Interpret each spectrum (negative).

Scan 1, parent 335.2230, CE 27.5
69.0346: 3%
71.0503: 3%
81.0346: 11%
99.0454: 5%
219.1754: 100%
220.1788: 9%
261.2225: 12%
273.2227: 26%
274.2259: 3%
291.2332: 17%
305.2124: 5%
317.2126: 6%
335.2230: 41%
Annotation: C20H31O4-; most likely C20H32O4 as [M-H]-. No structure assigned.
Fragment ions: 81.0346 C5H5O-; 99.0454 C5H7O2-; 219.1754 C15H23O-; 261.2225 C18H29O- (C2H2O3 lost); 273.2227 C19H29O- (CH2O3 lost); 291.2332 C19H31O2- (CO2 lost); 305.2124 C19H29O3- (CH2O lost); 317.2126 C20H29O3- (H2O lost); 335.2230 precursor

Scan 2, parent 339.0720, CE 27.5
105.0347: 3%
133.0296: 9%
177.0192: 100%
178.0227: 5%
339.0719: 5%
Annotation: C15H16O9, seen as [M-H]-. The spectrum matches Esculin, c1cc(=O)oc2cc(O)c(OC3OC(CO)C(O)C(O)C3O)cc12 (MSI level 2). The isomer Cichoriin (O=c1ccc2cc(O)c(OC3OC(CO)C(O)C(O)C3O)cc2o1) fits about as well.
Fragment ions: 105.0347 C7H5O-; 133.0296 C8H5O2-; 177.0192 C9H5O4-; 339.0719 precursor

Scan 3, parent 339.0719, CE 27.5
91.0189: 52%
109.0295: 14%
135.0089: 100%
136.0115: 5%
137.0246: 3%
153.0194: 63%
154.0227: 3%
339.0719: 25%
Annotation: C15H15O9-; most likely C15H16O9 as [M-H]-. No structure assigned.
Fragment ions: 109.0295 C6H5O2-; 153.0194 C7H5O4-; 339.0719 precursor

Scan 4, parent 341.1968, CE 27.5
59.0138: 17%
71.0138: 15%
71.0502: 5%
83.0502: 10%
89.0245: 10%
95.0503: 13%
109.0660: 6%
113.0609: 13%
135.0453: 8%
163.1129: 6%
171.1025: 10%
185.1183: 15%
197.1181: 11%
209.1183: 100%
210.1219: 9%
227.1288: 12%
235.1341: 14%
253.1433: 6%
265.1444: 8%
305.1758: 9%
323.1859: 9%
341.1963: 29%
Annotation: C18H29O6-; most likely C18H30O6 as [M-H]-. No structure assigned.
Fragment ions: 59.0138 C2H3O2-; 71.0138 C3H3O2-; 71.0502 C4H7O-; 83.0502 C5H7O-; 89.0245 C3H5O3-; 95.0503 C6H7O-; 109.0660 C7H9O-; 113.0609 C6H9O2-; 135.0453 C8H7O2-; 163.1129 C11H15O-; 171.1025 C9H15O3-; 185.1183 C10H17O3-; 197.1181 C11H17O3-; 209.1183 C12H17O3-; 227.1288 C12H19O4-; 235.1341 C14H19O3-; 265.1444 C15H21O4- (C3H8O2 lost); 305.1758 C18H25O4- (2 H2O lost); 341.1963 precursor

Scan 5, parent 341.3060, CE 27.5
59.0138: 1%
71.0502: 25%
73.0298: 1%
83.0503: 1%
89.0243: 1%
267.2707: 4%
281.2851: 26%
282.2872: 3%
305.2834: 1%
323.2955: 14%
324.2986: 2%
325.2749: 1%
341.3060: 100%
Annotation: Composition C21H41O3-; not identified further.
Fragment ions: 59.0138 C2H3O2-; 71.0502 C4H7O-; 83.0503 C5H7O-; 89.0243 C3H5O3-; 267.2707 C18H35O- (C3H6O2 lost); 281.2851 C19H37O- (C2H4O2 lost); 323.2955 C21H39O2- (H2O lost); 341.3060 precursor

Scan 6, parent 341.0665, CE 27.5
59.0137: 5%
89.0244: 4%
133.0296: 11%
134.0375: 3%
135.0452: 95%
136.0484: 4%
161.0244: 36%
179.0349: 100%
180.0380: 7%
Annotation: Composition C18H13O7-; not identified further.
Fragment ions: 59.0137 C2H3O2-; 133.0296 C8H5O2-; 135.0452 C8H7O2-; 161.0244 C9H5O3-; 179.0349 C9H7O4-

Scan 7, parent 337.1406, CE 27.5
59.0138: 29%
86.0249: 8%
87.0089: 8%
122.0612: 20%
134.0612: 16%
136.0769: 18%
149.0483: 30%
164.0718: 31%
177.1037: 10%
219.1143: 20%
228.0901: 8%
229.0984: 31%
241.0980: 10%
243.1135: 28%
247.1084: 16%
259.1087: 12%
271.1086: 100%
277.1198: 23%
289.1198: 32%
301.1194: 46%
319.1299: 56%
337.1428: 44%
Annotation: Composition C16H21N2O6-; not identified further.
Fragment ions: 59.0138 C2H3O2-; 86.0249 C3H4NO2-; 87.0089 C3H3O3-; 122.0612 C7H8NO-; 134.0612 C8H8NO-; 136.0769 C8H10NO-; 149.0483 C8H7NO2-•; 164.0718 C9H10NO2-; 177.1037 C10H13N2O-; 219.1143 C12H15N2O2-; 229.0984 C13H13N2O2-; 241.0980 C14H13N2O2- (C2H8O4 lost); 259.1087 C14H15N2O3- (C2H6O3 lost); 271.1086 C15H15N2O3- (CH6O3 lost); 277.1198 C14H17N2O4- (C2H4O2 lost); 289.1198 C15H17N2O4- (CH4O2 lost); 301.1194 C16H17N2O4- (2 H2O lost); 319.1299 C16H19N2O5- (H2O lost); 337.1428 precursor

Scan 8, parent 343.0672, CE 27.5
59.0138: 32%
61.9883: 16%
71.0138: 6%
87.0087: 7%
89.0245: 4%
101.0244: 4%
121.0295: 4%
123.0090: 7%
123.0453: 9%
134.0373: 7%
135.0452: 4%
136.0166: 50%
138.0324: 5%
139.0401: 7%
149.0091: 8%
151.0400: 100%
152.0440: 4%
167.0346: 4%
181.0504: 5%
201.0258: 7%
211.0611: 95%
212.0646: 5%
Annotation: Composition C14H15O10-; not identified further.
Fragment ions: 59.0138 C2H3O2-; 71.0138 C3H3O2-; 87.0087 C3H3O3-; 89.0245 C3H5O3-; 123.0453 C7H7O2-; 135.0452 C8H7O2-; 136.0166 C7H4O3-•; 139.0401 C7H7O3-; 149.0091 C4H5O6-; 151.0400 C8H7O3-; 167.0346 C8H7O4-; 181.0504 C9H9O4-; 201.0258 C4H9O9-; 211.0611 C10H11O5-

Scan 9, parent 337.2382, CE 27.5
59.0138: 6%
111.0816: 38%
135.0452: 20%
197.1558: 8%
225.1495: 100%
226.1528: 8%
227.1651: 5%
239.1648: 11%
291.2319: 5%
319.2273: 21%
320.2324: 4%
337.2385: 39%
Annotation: Composition C20H33O4-; not identified further.
Fragment ions: 59.0138 C2H3O2-; 111.0816 C7H11O-; 135.0452 C8H7O2-; 197.1558 C12H21O2-; 225.1495 C13H21O3-; 227.1651 C13H23O3-; 337.2385 precursor

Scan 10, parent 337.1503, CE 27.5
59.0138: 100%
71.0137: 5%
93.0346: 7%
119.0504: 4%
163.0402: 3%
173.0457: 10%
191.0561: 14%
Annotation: Best ion formula, uncertain: C14H25O9-.
Fragment ions: 59.0138 C2H3O2-; 71.0137 C3H3O2-; 93.0346 C6H5O-; 119.0504 C8H7O-; 173.0457 C7H9O5-; 191.0561 C7H11O6-

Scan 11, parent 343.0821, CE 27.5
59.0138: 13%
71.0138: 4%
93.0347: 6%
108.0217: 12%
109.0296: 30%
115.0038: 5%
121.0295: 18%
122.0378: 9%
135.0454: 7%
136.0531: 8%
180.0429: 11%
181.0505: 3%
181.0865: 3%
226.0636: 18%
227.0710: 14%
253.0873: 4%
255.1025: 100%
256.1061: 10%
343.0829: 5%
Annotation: C18H15O7-; most likely C18H16O7 as [M-H]-. No structure assigned.
Fragment ions: 59.0138 C2H3O2-; 93.0347 C6H5O-; 108.0217 C6H4O2-•; 109.0296 C6H5O2-; 115.0038 C4H3O4-; 121.0295 C7H5O2-; 135.0454 C8H7O2-; 180.0429 C9H8O4-•; 226.0636 C14H10O3-•; 227.0710 C14H11O3-; 253.0873 C16H13O3- (C2H2O4 lost); 255.1025 C16H15O3- (C2O4 lost); 343.0829 precursor

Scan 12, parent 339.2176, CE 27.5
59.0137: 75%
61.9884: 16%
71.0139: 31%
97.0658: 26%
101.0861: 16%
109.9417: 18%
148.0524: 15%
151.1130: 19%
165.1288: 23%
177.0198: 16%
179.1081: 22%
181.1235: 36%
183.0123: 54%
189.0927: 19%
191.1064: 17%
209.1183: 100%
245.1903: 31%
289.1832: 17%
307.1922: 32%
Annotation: Composition C19H31O5-; not identified further. Class: Fatty Acyls.
Fragment ions: 59.0137 C2H3O2-; 71.0139 C3H3O2-; 97.0658 C6H9O-; 148.0524 C9H8O2-•; 151.1130 C10H15O-; 165.1288 C11H17O-; 179.1081 C11H15O2-; 181.1235 C11H17O2-; 209.1183 C12H17O3-; 307.1922 C18H27O4- (CH4O lost)

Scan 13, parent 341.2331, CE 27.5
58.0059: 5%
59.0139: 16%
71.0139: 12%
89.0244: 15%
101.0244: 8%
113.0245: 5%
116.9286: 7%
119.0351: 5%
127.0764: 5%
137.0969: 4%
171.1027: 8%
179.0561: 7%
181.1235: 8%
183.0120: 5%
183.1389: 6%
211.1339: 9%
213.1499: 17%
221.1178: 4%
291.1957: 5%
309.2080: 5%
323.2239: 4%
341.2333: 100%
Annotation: Composition C19H33O5-; not identified further.
Fragment ions: 59.0139 C2H3O2-; 71.0139 C3H3O2-; 89.0244 C3H5O3-; 101.0244 C4H5O3-; 113.0245 C5H5O3-; 119.0351 C4H7O4-; 127.0764 C7H11O2-; 137.0969 C9H13O-; 171.1027 C9H15O3-; 181.1235 C11H17O2-; 183.1389 C11H19O2-; 211.1339 C12H19O3-; 213.1499 C12H21O3-; 309.2080 C18H29O4- (CH4O lost); 323.2239 C19H31O4- (H2O lost); 341.2333 precursor

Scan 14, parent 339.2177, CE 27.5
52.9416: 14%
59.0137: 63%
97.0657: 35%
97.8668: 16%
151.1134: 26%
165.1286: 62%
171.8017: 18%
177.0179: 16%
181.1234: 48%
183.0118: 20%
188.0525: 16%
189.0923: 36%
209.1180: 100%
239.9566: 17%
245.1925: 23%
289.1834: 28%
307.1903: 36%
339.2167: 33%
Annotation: C19H31O5-; most likely C19H32O5 as [M-H]-. No structure assigned.
Fragment ions: 59.0137 C2H3O2-; 97.0657 C6H9O-; 151.1134 C10H15O-; 165.1286 C11H17O-; 181.1234 C11H17O2-; 209.1180 C12H17O3-; 245.1925 C17H25O- (C2H6O4 lost); 339.2167 precursor

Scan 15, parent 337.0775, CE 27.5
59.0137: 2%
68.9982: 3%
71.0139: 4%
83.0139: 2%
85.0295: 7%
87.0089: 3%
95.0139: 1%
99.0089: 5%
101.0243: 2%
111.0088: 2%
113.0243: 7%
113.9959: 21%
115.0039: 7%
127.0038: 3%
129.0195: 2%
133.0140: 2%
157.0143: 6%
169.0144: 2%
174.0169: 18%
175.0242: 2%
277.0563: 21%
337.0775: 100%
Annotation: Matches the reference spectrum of ascorbyl glucoside. Formula C12H18O11, ion [M-H]-, structure O=C1OC(C(O)CO)C(O)=C1OC1OC(CO)C(O)C(O)C1O. Regioisomers cannot be ruled out by MS2.
Fragment ions: 59.0137 C2H3O2-; 68.9982 C3HO2-; 71.0139 C3H3O2-; 83.0139 C4H3O2-; 85.0295 C4H5O2-; 87.0089 C3H3O3-; 95.0139 C5H3O2-; 99.0089 C4H3O3-; 101.0243 C4H5O3-; 111.0088 C5H3O3-; 113.0243 C5H5O3-; 113.9959 C4H2O4-•; 115.0039 C4H3O4-; 127.0038 C5H3O4-; 129.0195 C5H5O4-; 157.0143 C6H5O5-; 169.0144 C7H5O5-; 174.0169 C6H6O6-•; 277.0563 C10H13O9- (C2H4O2 lost); 337.0775 precursor

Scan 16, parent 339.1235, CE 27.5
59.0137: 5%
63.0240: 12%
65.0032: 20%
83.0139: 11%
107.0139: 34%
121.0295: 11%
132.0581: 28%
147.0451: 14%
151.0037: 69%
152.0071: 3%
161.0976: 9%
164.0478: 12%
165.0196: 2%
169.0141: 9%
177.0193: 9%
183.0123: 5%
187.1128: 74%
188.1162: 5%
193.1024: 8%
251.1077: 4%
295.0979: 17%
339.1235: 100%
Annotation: Composition C20H19O5-; not identified further. Class: Flavonoids.
Fragment ions: 59.0137 C2H3O2-; 63.0240 C5H3-; 65.0032 C4HO-; 83.0139 C4H3O2-; 121.0295 C7H5O2-; 132.0581 C9H8O-•; 147.0451 C9H7O2-; 161.0976 C11H13O-; 164.0478 C9H8O3-•; 169.0141 C7H5O5-; 177.0193 C9H5O4-; 187.1128 C13H15O-; 193.1024 C15H13-; 251.1077 C17H15O2- (C3H4O3 lost); 295.0979 C18H15O4- (C2H4O lost); 339.1235 precursor

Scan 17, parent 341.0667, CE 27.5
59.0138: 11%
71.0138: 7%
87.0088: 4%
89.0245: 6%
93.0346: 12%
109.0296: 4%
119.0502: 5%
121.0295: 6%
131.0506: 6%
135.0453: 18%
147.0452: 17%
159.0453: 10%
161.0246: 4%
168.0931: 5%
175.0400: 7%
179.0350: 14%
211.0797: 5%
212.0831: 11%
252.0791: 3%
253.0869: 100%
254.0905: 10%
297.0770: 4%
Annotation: C18H13O7-; most likely C18H14O7 as [M-H]-. No structure assigned.
Fragment ions: 59.0138 C2H3O2-; 71.0138 C3H3O2-; 89.0245 C3H5O3-; 93.0346 C6H5O-; 119.0502 C8H7O-; 121.0295 C7H5O2-; 131.0506 C9H7O-; 135.0453 C8H7O2-; 147.0452 C9H7O2-; 159.0453 C10H7O2-; 175.0400 C10H7O3-; 179.0350 C9H7O4-; 253.0869 C16H13O3- (C2O4 lost)

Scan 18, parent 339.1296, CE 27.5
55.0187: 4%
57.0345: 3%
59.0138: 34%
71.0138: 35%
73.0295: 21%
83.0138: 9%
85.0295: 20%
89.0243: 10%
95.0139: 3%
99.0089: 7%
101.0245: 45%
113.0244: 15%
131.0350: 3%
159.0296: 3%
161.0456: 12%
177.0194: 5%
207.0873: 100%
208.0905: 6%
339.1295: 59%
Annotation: C13H23O10-; most likely C13H24O10 as [M-H]-. No structure assigned. Class: Organooxygen compounds.
Candidates for C13H24O10 [M-H]-, with the chance of each: CCOC1OC(COC2OCC(O)(CO)C2O)C(O)C(O)C1O (in silico): 0.09; Gaultherioside, CCOC1OC(COC2OCC(O)C(O)C2O)C(O)C(O)C1O: 0.05; other: 0.86
Fragment ions: 55.0187 C3H3O-; 59.0138 C2H3O2-; 71.0138 C3H3O2-; 73.0295 C3H5O2-; 83.0138 C4H3O2-; 85.0295 C4H5O2-; 89.0243 C3H5O3-; 99.0089 C4H3O3-; 101.0245 C4H5O3-; 113.0244 C5H5O3-; 161.0456 C6H9O5-; 177.0194 C9H5O4-; 207.0873 C8H15O6-; 339.1295 precursor

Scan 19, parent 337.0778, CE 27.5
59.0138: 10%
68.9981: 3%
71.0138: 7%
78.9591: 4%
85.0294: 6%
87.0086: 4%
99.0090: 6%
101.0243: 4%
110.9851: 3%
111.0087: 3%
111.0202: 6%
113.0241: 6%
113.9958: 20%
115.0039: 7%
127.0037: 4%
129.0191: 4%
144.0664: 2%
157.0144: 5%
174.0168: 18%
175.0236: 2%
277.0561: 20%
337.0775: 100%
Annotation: Composition C12H17O11-; not identified further.
Fragment ions: 59.0138 C2H3O2-; 68.9981 C3HO2-; 71.0138 C3H3O2-; 85.0294 C4H5O2-; 87.0086 C3H3O3-; 99.0090 C4H3O3-; 101.0243 C4H5O3-; 111.0087 C5H3O3-; 113.0241 C5H5O3-; 113.9958 C4H2O4-•; 115.0039 C4H3O4-; 127.0037 C5H3O4-; 129.0191 C5H5O4-; 157.0144 C6H5O5-; 174.0168 C6H6O6-•; 337.0775 precursor

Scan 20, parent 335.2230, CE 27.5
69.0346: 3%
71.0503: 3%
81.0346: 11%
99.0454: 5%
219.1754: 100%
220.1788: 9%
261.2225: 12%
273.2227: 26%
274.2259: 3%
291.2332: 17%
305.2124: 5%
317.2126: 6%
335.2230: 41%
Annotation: C20H31O4-; most likely C20H32O4 as [M-H]-. No structure assigned.
Fragment ions: 81.0346 C5H5O-; 99.0454 C5H7O2-; 219.1754 C15H23O-; 261.2225 C18H29O- (C2H2O3 lost); 273.2227 C19H29O- (CH2O3 lost); 291.2332 C19H31O2- (CO2 lost); 305.2124 C19H29O3- (CH2O lost); 317.2126 C20H29O3- (H2O lost); 335.2230 precursor

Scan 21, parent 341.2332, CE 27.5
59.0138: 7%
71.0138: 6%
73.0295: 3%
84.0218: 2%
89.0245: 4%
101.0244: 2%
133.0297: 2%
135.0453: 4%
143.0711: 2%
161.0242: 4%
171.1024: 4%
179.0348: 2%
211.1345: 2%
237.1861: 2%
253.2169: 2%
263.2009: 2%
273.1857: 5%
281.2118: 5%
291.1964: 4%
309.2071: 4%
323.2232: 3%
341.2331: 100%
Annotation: Composition C19H33O5-; not identified further.
Fragment ions: 59.0138 C2H3O2-; 71.0138 C3H3O2-; 73.0295 C3H5O2-; 89.0245 C3H5O3-; 101.0244 C4H5O3-; 133.0297 C8H5O2-; 135.0453 C8H7O2-; 143.0711 C7H11O3-; 171.1024 C9H15O3-; 211.1345 C12H19O3-; 237.1861 C15H25O2-; 291.1964 C18H27O3- (CH6O2 lost); 309.2071 C18H29O4- (CH4O lost); 323.2232 C19H31O4- (H2O lost); 341.2331 precursor

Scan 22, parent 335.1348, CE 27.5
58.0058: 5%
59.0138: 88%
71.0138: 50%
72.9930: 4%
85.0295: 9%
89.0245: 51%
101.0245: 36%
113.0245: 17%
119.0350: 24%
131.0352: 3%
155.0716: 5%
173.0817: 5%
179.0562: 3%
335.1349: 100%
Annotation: Composition C14H23O9-; not identified further.
Fragment ions: 59.0138 C2H3O2-; 71.0138 C3H3O2-; 72.9930 C2HO3-; 85.0295 C4H5O2-; 89.0245 C3H5O3-; 101.0245 C4H5O3-; 113.0245 C5H5O3-; 119.0350 C4H7O4-; 155.0716 C8H11O3-; 173.0817 C8H13O4-; 335.1349 precursor

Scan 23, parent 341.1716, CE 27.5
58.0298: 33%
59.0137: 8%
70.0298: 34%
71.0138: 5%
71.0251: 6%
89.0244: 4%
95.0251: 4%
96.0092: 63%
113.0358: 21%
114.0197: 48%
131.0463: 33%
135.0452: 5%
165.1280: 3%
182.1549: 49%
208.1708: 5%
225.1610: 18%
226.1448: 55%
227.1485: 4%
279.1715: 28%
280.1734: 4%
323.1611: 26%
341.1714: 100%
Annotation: C16H25N2O6-; most likely C16H26N2O6 as [M-H]-. No structure assigned.
Fragment ions: 58.0298 C2H4NO-; 59.0137 C2H3O2-; 70.0298 C3H4NO-; 71.0138 C3H3O2-; 71.0251 C2H3N2O-; 89.0244 C3H5O3-; 95.0251 C4H3N2O-; 96.0092 C4H2NO2-; 113.0358 C4H5N2O2-; 114.0197 C4H4NO3-; 131.0463 C4H7N2O3-; 135.0452 C8H7O2-; 165.1280 C11H17O-; 182.1549 C11H20NO-; 208.1708 C13H22NO-; 225.1610 C12H21N2O2-; 226.1448 C12H20NO3-; 279.1715 C15H23N2O3- (CH2O3 lost); 341.1714 precursor

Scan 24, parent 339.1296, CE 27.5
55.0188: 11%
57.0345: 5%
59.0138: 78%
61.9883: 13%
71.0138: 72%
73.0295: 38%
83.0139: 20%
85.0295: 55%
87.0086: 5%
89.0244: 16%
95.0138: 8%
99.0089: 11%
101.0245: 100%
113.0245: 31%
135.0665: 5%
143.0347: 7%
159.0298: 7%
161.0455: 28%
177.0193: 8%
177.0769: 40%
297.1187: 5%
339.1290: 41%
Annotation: Composition C13H23O10-; not identified further.
Fragment ions: 55.0188 C3H3O-; 57.0345 C3H5O-; 59.0138 C2H3O2-; 71.0138 C3H3O2-; 73.0295 C3H5O2-; 83.0139 C4H3O2-; 85.0295 C4H5O2-; 87.0086 C3H3O3-; 89.0244 C3H5O3-; 95.0138 C5H3O2-; 99.0089 C4H3O3-; 101.0245 C4H5O3-; 113.0245 C5H5O3-; 135.0665 C5H11O4-; 143.0347 C6H7O4-; 159.0298 C6H7O5-; 161.0455 C6H9O5-; 177.0193 C9H5O4-; 177.0769 C7H13O5-; 339.1290 precursor

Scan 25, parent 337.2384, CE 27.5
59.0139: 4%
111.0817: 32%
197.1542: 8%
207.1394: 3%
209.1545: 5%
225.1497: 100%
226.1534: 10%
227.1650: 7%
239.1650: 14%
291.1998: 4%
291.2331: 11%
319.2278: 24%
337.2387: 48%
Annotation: Composition C20H33O4-; not identified further.
Fragment ions: 59.0139 C2H3O2-; 111.0817 C7H11O-; 209.1545 C13H21O2-; 225.1497 C13H21O3-; 227.1650 C13H23O3-; 239.1650 C14H23O3- (C6H10O lost); 291.2331 C19H31O2- (CH2O2 lost); 319.2278 C20H31O3- (H2O lost); 337.2387 precursor

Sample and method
Species named by the depositors: Pterocarpus macrocarpus
Mass spectrometer: Q Exactive
Study: Reference metabolome of Pterocarpus macrocarpus, several tissues, redundant spectra removed
